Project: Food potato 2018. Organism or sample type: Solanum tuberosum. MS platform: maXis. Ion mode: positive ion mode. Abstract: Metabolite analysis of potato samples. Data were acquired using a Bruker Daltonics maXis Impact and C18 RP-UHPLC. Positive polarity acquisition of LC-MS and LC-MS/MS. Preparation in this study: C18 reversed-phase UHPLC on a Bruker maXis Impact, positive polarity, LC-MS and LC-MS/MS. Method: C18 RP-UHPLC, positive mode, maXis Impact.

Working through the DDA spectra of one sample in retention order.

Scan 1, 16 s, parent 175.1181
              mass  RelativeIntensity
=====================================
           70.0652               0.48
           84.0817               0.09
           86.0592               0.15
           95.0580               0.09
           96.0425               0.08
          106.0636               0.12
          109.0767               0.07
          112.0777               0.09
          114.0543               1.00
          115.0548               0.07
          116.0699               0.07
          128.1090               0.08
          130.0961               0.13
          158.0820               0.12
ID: Fragments: 114.0543 C5H8NO2+, 70.0652 C4H8N+. Likely formula C6H14N4O2 ([M+H]+, ion C6H15N4O2+). Class: Carboxylic acids and derivatives.
Structure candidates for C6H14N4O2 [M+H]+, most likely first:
  Arginine, NC(N)=NCCCC(N)C(=O)O, p=0.35
  something else, p=0.65

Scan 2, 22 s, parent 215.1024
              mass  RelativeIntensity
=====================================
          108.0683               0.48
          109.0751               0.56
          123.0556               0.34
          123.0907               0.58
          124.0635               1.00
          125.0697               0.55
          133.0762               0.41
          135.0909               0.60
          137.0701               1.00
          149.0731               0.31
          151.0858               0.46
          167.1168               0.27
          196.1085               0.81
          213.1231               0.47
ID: Peaks explained: 137.0701 C7H9N2O+, 123.0907 C7H11N2+. Likely formula C9H14N2O4 ([M+H]+, ion C9H15N2O4+). Class: Diazines.
Structure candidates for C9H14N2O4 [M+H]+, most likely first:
  1-(5-methylpyrazin-2-yl)butane-1,2,3,4-tetrol, Cc1cnc(C(O)C(O)C(O)CO)cn1, p=0.05
  1-(6-methylpyrazin-2-yl)butane-1,2,3,4-tetrol, Cc1cncc(C(O)C(O)C(O)CO)n1, p=0.05
  something else, p=0.90

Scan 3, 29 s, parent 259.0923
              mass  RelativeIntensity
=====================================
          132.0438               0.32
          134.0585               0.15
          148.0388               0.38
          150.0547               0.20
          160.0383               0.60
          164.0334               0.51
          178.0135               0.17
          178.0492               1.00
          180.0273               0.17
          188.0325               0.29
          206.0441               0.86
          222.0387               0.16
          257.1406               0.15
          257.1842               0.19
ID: Main product ions: 206.0441 C10H8NO4+, 178.0492 C9H8NO3+, 164.0334 C8H6NO3+, 160.0383 C9H6NO2+. The ion is C10H15N2O6+.

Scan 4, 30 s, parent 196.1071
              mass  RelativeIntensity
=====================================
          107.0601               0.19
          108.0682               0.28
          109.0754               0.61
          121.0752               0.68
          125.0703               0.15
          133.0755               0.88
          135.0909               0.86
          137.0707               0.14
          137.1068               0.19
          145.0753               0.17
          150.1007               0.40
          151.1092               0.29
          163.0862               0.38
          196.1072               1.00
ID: Fragment formulas: 150.1007 C8H12N3+, 137.1068 C8H13N2+, 133.0755 C8H9N2+, 121.0752 C7H9N2+, 109.0754 C6H9N2+, 107.0601 C6H7N2+. The ion is best explained as C9H14N3O2+.

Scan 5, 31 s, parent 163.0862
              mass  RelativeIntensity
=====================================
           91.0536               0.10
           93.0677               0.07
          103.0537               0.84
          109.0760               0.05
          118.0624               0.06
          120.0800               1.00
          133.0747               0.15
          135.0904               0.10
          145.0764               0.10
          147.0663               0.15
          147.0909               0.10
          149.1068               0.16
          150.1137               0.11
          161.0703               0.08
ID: Fragments: 145.0764 C9H9N2+, 133.0747 C8H9N2+, 120.0800 C8H10N+, 109.0760 C6H9N2+, 103.0537 C8H7+, 91.0536 C7H7+. The ion is C9H11N2O+. May be an in-source fragment.

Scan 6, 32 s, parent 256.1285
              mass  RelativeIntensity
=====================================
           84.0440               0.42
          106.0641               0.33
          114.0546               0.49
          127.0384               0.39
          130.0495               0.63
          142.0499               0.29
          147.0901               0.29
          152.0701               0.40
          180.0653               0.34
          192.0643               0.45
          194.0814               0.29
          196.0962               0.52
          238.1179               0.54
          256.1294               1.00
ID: Peaks explained: 238.1179 C11H16N3O3+, 130.0495 C5H8NO3+. Best formula C11H17N3O4 as [M+H]+; not identified further.

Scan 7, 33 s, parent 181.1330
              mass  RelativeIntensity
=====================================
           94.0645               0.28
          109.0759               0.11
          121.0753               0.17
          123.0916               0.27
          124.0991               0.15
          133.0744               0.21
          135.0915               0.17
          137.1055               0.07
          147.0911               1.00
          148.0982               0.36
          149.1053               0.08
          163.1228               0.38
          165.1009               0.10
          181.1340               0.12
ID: Main product ions: 163.1228 C10H15N2+, 133.0744 C8H9N2+, 123.0916 C7H11N2+, 121.0753 C7H9N2+, 109.0759 C6H9N2+, 94.0645 C6H8N+. Likely formula C10H16N2O ([M+H]+, ion C10H17N2O+).

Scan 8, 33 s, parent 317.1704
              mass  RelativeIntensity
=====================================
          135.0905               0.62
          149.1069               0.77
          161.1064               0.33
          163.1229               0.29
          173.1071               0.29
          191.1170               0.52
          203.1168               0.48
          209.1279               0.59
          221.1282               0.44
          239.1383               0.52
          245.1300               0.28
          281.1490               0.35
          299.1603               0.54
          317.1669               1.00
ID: Assigned ions: 299.1603 C14H23N2O5+, 209.1279 C11H17N2O2+, 149.1069 C9H13N2+. Likely formula C14H24N2O6 ([M+H]+, ion C14H25N2O6+). Class: Diazines.
Structure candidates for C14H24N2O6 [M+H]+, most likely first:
  CC(c1cnc(C(C)C(O)C(O)CO)cn1)C(O)C(O)CO, p=0.17
  something else, p=0.83
